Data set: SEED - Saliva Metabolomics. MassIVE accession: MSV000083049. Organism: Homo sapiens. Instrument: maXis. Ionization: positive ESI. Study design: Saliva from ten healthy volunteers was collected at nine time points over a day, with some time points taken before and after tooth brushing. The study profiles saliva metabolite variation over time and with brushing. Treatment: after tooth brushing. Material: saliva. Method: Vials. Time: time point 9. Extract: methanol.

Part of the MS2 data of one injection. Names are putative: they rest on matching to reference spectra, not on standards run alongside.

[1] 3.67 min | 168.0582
168.0576 40 C9H11ClN+ precursor
153.0328 16
152.0272 6 C8H7ClN+ loss of CH4
151.0318 21 C9H8Cl+ loss of NH3
149.0154 4
143.0613 4
133.0891 12
132.0808 14 C9H10N+ loss of HCl
125.0160 10 C7H6Cl+ loss of C2H5N
118.0656 8
117.0603 10
116.0624 100
115.0545 81
84.9601 2
Result: Ion formula C9H11ClN+; adduct and structure open. Possibly formed in the source. (p = 1.00)

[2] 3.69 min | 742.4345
637.3913 15 C31H53N6O8+
529.3422 16
528.3395 49
525.3109 17
524.3082 54
426.2435 15
425.2403 58
423.2974 22
312.1566 49
311.2167 21
310.2136 100 C16H28N3O3+
282.2190 14 C15H28N3O2+
211.1452 100 C11H19N2O2+
183.1499 38 C10H19N2O+
Result: C34H60N7O11+; most likely C34H59N7O11 as [M+H]+. No structure assigned. (p = 0.96)

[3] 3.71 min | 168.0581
168.0581 23 C9H11ClN+ precursor
153.0343 14
152.0271 6 C8H7ClN+ loss of CH4
151.0307 10 C9H8Cl+ loss of NH3
149.0160 4
138.0108 4
133.0890 12
132.0804 11 C9H10N+ loss of HCl
125.0158 9 C7H6Cl+ loss of C2H5N
118.0651 7
117.0590 9
116.0623 100
115.0546 89
91.0548 4
Result: Ion formula C9H11ClN+; adduct and structure open. Possibly formed in the source. (p = 1.00)

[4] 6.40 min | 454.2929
355.1529 5
314.2791 20
313.2753 100 C19H37O3+
311.2584 9 C19H35O3+
303.1588 3
282.2804 10 C18H36NO+
280.2655 2
257.2480 9 C16H33O2+
256.0196 3
246.9835 2
137.1312 3
113.1332 4 C8H17+
95.0856 6 C7H11+
85.1008 3
Result: [M+H]+ of LPE 16:0, C21H44NO7P (rule-based lipid annotation).

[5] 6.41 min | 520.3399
520.3386 13 C26H51NO7P+ precursor
502.3274 3
337.2749 4
258.1116 2
185.0773 6
184.0739 100 C5H15NO4P+
166.0648 2
125.0004 7 C2H6O4P+
104.1075 24 C5H14NO+
86.0967 6 C5H12N+
Result: lysophosphatidylcholine; LPC 18:2; C26H50NO7P; [M+H]+.

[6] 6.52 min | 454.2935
399.1817 4
315.2832 2
314.2801 21
313.2747 100 C19H37O3+
283.2860 5
282.2818 22 C18H36NO+
239.2403 5
173.0237 3
155.0098 8 C3H8O5P+
109.1013 3
85.1010 4
Result: Lipid: LPE 16:0 (C21H44NO7P, [M+H]+).

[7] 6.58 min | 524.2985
419.2538 3
353.2896 3
352.2864 12 C21H38NO3+
341.2964 4
340.2937 27
339.2906 100 C21H39O3+
265.2532 9 C18H33O+
173.0213 10 C3H10O6P+
155.0106 15 C3H8O5P+
135.1179 3
109.1030 2 C8H13+
98.9845 7 H4O4P+
95.0867 2
88.0395 9 C3H6NO2+
Result: [M+H]+ of C24H46NO9P. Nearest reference: LPS 18:1; the fit is partial.

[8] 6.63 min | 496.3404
496.3407 12 C24H51NO7P+ precursor
478.3309 4 C24H49NO6P+ loss of H2O
313.2741 4 C19H37O3+
258.1117 2
185.0773 7
184.0743 100 C5H15NO4P+
125.0005 8 C2H6O4P+
104.1075 28 C5H14NO+
86.0971 6 C5H12N+
Result: Fragments are those of a lysophosphatidylcholine. Mass fits LPC 16:0, C24H50NO7P, as [M+H]+.

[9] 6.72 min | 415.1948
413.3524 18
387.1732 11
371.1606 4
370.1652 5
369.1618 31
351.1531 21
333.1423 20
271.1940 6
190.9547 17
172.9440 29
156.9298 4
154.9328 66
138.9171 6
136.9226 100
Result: Unknown.

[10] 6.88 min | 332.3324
332.3316 100 C23H42N+ precursor
330.3339 2
241.2714 10
240.2692 79 C16H34N+ loss of C7H8
119.0845 4 C9H11+
92.0590 5
91.0544 73 C7H7+
Result: Benzyl-dimethyl-tetradecylammonium, CCCCCCCCCCCCCC[N+](C)(C)Cc1ccccc1 or a close isomer (C23H42N, [M]+). (p = 0.97).
Candidates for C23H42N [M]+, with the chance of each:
Benzyl-dimethyl-tetradecylammonium, CCCCCCCCCCCCCC[N+](C)(C)Cc1ccccc1, p=97%
not listed, p=3%

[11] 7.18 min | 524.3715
490.3141 7
444.3413 21
443.3335 100 C25H48O4P+ loss of CH7NO3
378.2169 4
342.3170 5 C24H40N+
341.3055 15 C21H41O3+
185.0780 6
184.0743 75 C5H15NO4P+
124.9977 4
104.1082 5 C5H14NO+
Result: lysophosphatidylcholine; LPC 18:0; C26H54NO7P; [M+H]+.

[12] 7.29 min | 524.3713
524.3713 16 C26H55NO7P+ precursor
507.3620 3
506.3589 6 C26H53NO6P+ loss of H2O
341.3042 5 C21H41O3+
258.1105 2
185.0780 6
184.0740 100 C5H15NO4P+
125.0000 7 C2H6O4P+
104.1073 24 C5H14NO+
86.0965 6 C5H12N+
Result: Level 3: LPC 18:0 | C26H54NO7P | [M+H]+.

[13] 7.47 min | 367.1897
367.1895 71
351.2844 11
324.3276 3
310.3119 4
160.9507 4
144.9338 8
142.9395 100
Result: No annotation.

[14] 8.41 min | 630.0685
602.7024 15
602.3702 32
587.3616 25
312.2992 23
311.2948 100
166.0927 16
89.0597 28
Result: Unassigned.

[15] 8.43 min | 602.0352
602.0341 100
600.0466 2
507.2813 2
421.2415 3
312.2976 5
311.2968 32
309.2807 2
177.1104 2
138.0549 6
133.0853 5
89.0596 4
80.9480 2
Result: Unknown.

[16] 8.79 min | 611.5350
611.5373 87 C36H71N2O5+ precursor
385.3448 8 C22H45N2O3+
373.3077 37 C20H41N2O4+
356.2975 18
355.2961 100 C20H39N2O3+
338.2797 10
337.2873 13 C20H37N2O2+
292.2694 9
209.1908 15 C14H25O+
147.1130 25 C6H15N2O2+
130.1059 10
130.0860 21 C6H12NO2+
129.1023 73 C6H13N2O+
84.0819 52 C5H10N+
Result: C36H71N2O5+; most likely C36H70N2O5 as [M+H]+. No structure assigned. (p = 0.99).
Candidates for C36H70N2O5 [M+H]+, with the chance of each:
CCCCCCCCCCCCCCCC(=O)OC(CCCCCCCCCCC)CC(=O)NC(CCCCN)C(=O)O (in silico), p=17%
CCCCCCCCCCCCCCCC(=O)NCCCCC(NC(=O)CC(O)CCCCCCCCCCC)C(=O)O (in silico), p=3%
not listed, p=80%

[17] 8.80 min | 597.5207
597.5207 32 C35H69N2O5+ precursor
371.3263 10 C21H43N2O3+
359.2918 8 C19H39N2O4+
342.2846 9
341.2806 37 C19H37N2O3+
325.2604 7
324.2562 24 C19H34NO3+
323.2703 45 C19H35N2O2+
305.2596 11 C19H33N2O+
209.1904 13 C14H25O+
133.0980 8 C5H13N2O2+
116.0711 13 C5H10NO2+
115.0870 100 C5H11N2O+
70.0657 10 C4H8N+
Result: C35H69N2O5+; most likely C35H68N2O5 as [M+H]+. No structure assigned. (p = 0.99).
Candidates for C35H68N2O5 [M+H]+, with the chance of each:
CCCCCCCCCCCCCCCC(=O)OC(CCCCCCCCCCC)CC(=O)NC(CCCN)C(=O)O (in silico), p=19%
CCCCCCCCCCCCCCCC(=O)OC(CCCCCC)CCCCCCC(=O)NC(CCCN)C(=O)O, p=4%
CCCCCCCCCCCCCCCC(=O)NCCCC(NC(=O)CC(O)CCCCCCCCCCC)C(=O)O (in silico), p=3%
not listed, p=74%

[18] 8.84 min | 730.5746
728.7830 5
589.5615 6 C39H73O3+
393.2958 4
392.2928 16
340.2956 21
339.2902 99 C21H39O3+
308.3016 6
307.3000 8 C21H39O+
294.3172 4 C20H40N+
265.2535 3
247.2432 3
184.0740 100 C5H15NO4P+
149.1339 4
95.0867 4
Result: Ion formula C41H81NO7P+; adduct and structure open. (p = 0.99)

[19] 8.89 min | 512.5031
512.5041 81 C32H66NO3+ precursor
311.2967 17 C20H39O2+
284.2674 23
283.2653 80 C18H35O2+
274.2771 9 C16H36NO2+
257.2700 25
256.2648 100 C16H34NO+
228.2324 13 C14H30NO+
184.8926 7
142.9391 5
69.0707 6 C5H9+
Result: Ion formula C32H66NO3+; adduct and structure open. (p = 0.94)

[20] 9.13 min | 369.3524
369.3513 40 C27H45+ precursor
201.1635 28 C15H21+
175.1481 26 C13H19+
161.1329 96 C12H17+
159.1170 23 C12H15+
149.1327 27 C11H17+
147.1174 100 C11H15+
135.1176 33 C10H15+
121.1004 25 C9H13+
119.0863 29 C9H11+
109.1014 47 C8H13+
107.0863 24 C8H11+
105.0701 35 C8H9+
95.0859 50 C7H11+
Result: Ion formula C27H45+; adduct and structure open. Likely class: Steroids and steroid derivatives. (p = 1.00)

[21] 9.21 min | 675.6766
339.3463 27
338.3425 100 C22H44NO+
322.3206 8
321.3163 34 C22H41O+
303.3054 23 C22H39+
163.1496 8 C12H19+
149.1330 9 C11H17+
135.1169 8 C10H15+
121.1015 7 C9H13+
114.0915 9 C6H12NO+
111.1171 9 C8H15+
97.1013 10 C7H13+
95.0859 7 C7H11+
83.0850 6 C6H11+
Result: Ion formula C44H87N2O2+; adduct and structure open. Likely class: Fatty Acyls. (p = 0.99)

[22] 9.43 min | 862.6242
845.6166 6
844.6135 11 C46H86NO12+ loss of H2O
522.5152 4
521.5123 22
520.5089 54 C34H66NO2+
504.5113 3 C34H66NO+
503.5024 5
502.4986 12 C34H64NO+
490.4994 4 C33H64NO+
283.2834 3
282.2804 15 C18H36NO+
265.2730 20
264.2697 100 C18H34N+
252.2696 9 C17H34N+
Result: Hex2Cer 18:1;O2/16:0, C46H87NO13, [M+H]+ (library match).

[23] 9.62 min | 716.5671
698.5585 4 C40H76NO8+ loss of H2O
537.5074 5
536.5051 12 C34H66NO3+
520.5076 5 C34H66NO2+
519.4962 9
518.4933 21 C34H64NO2+
506.4938 7 C33H64NO2+
283.2830 3
282.2804 13 C18H36NO+
272.2601 4 C16H34NO2+
265.2730 22
264.2697 100 C18H34N+
253.2728 4
252.2696 21 C17H34N+
Result: C40H78NO9+; most likely C40H77NO9 as [M+H]+. No structure assigned. Likely class: Sphingolipids. (p = 1.00)

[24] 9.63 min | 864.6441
844.6151 9
541.5380 28
540.5355 73 C34H70NO3+
523.5269 43
522.5251 100 C34H68NO2+
521.5126 19
520.5095 56 C34H66NO2+
502.4985 10 C34H64NO+
302.3072 14 C18H40NO2+
284.2954 23 C18H38NO+
282.2798 14 C18H36NO+
266.2845 10 C18H36N+
265.2731 16
264.2693 93 C18H34N+
Result: C46H90NO13+; most likely C46H89NO13 as [M+H]+. No structure assigned. (p = 0.97)

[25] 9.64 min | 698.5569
560.5068 6 C36H66NO3+
536.5155 6
520.5071 15 C34H66NO2+
519.4955 8 C38H63+
518.4896 15
506.4893 6
355.0671 7
266.2856 9 C18H36N+
265.2729 14
264.2694 100 C18H34N+
252.2698 12 C17H34N+
236.2317 5
196.8639 8
184.0699 7
Result: Level 3: HexCer 18:1;O2/16:1 | C40H75NO8 | [M+H]+.

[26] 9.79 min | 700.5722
683.5644 4
682.5616 7 C40H76NO7+ loss of H2O
521.5125 5
520.5092 14 C34H66NO2+
504.5140 2
503.5016 2
502.4991 6 C34H64NO+
490.4983 2
283.2838 3
282.2805 13 C18H36NO+
266.2787 2
265.2728 21
264.2697 100 C18H34N+
252.2698 9 C17H34N+
Result: [M+H]+ of HexCer 18:1;O2/16:0, C40H77NO8 (rule-based lipid annotation).

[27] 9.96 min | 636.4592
634.1505 3
633.4584 5
497.4498 4
496.4437 37
495.4391 100 C31H59O4+
294.2430 4
285.2470 7
266.2489 4
254.2505 4
237.2204 5 C16H29O+
211.2064 12 C14H27O+
193.1933 3
145.0614 3
109.1044 4
Result: Fragments are those of a phosphatidylethanolamine. Mass fits PE 28:0, C33H66NO8P, as [M+H]+. Sum composition; the individual chains are not resolved.

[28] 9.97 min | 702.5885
541.5378 12
540.5356 29 C34H70NO3+
524.5312 7
523.5280 41
522.5250 100 C34H68NO2+
505.5179 3
504.5148 7 C34H66NO+
302.3065 12
285.2990 8
284.2959 39 C18H38NO+
267.2886 4
266.2857 19 C18H36N+
257.2677 4
256.2647 19 C16H34NO+
Result: Tentative: HexCer 34:0;O2 (C40H79NO8, [M+H]+).

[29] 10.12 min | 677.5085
677.5076 100 C37H70N2NaO7+ precursor
660.5015 2
659.4992 4 C37H68N2NaO6+ loss of H2O
615.5072 1 C36H68N2NaO4+ loss of CH2O3
591.4809 4
590.4753 10
573.4691 1
572.4636 1 C34H63NNaO4+
544.4774 1 C35H62NO3+
436.2858 3
435.2840 11 C22H40N2NaO5+
417.2736 1 C22H38N2NaO4+
348.2501 2 C19H35NNaO3+
128.0340 1 C5H6NO3+
Result: C37H70N2NaO7+; most likely C37H70N2O7 as [M+Na]+. No structure assigned. (p = 0.99).
Candidates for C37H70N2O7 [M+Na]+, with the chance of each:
CC(C)CCCCCCCCCCCC(=O)OC(CCCCCCCCCCCC(C)C)CC(=O)NCC(=O)NC(CO)C(=O)O, p=48%
NAGlySer 15:0/17:0, CCCCCCCCCCCCCCC(=O)OC(CCCCCCCC)CCCCCCCC(=O)NCC(=O)NC(CO)C(=O)O, p=7%
CCCC(C)CCCCCCCCCC(CC(=O)NCC(=O)NC(CO)C(=O)O)OC(=O)CCCCCCCCCCCC(C)C, p=5%
not listed, p=40%

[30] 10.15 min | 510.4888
282.2789 13 C18H36NO+
266.2742 3
265.2740 17
264.2705 100 C18H34N+
256.2611 4
254.2472 4 C16H32NO+
252.2696 9 C17H34N+
237.2409 6
236.2388 34 C16H30N+
208.2048 4 C14H26N+
184.8890 3
142.9380 3
137.0575 2
93.0706 2
Result: Lipid: Cer 32:1;O2 (C32H63NO3, [M+H]+).

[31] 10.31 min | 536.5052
536.5049 2 C34H66NO3+ precursor
534.4841 5
284.2941 2
283.2843 6
282.2790 21 C18H36NO+
265.2731 18
264.2703 100 C18H34N+
253.2723 6
252.2695 24 C17H34N+
Result: [M+H]+ of Cer 18:1;O2/16:1, C34H65NO3 (rule-based lipid annotation).

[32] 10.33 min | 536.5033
534.4863 10
518.4905 3
299.3062 2
283.2843 6
282.2804 30 C18H36NO+
265.2723 19
264.2699 100 C18H34N+
253.2737 5
252.2691 21 C17H34N+
Result: Level 3: Cer 18:1;O2/16:1 | C34H65NO3 | [M+H]+.

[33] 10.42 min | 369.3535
369.3535 45 C27H45+ precursor
175.1493 30 C13H19+
161.1329 72 C12H17+
149.1331 20 C11H17+
147.1171 100 C11H15+
135.1174 41 C10H15+
133.1017 31 C10H13+
123.1174 15 C9H15+
121.1012 21 C9H13+
119.0858 28 C9H11+
109.1015 38 C8H13+
107.0862 15 C8H11+
105.0704 21 C8H9+
95.0858 28 C7H11+
Result: Ion formula C27H45+; adduct and structure open. (p = 1.00)
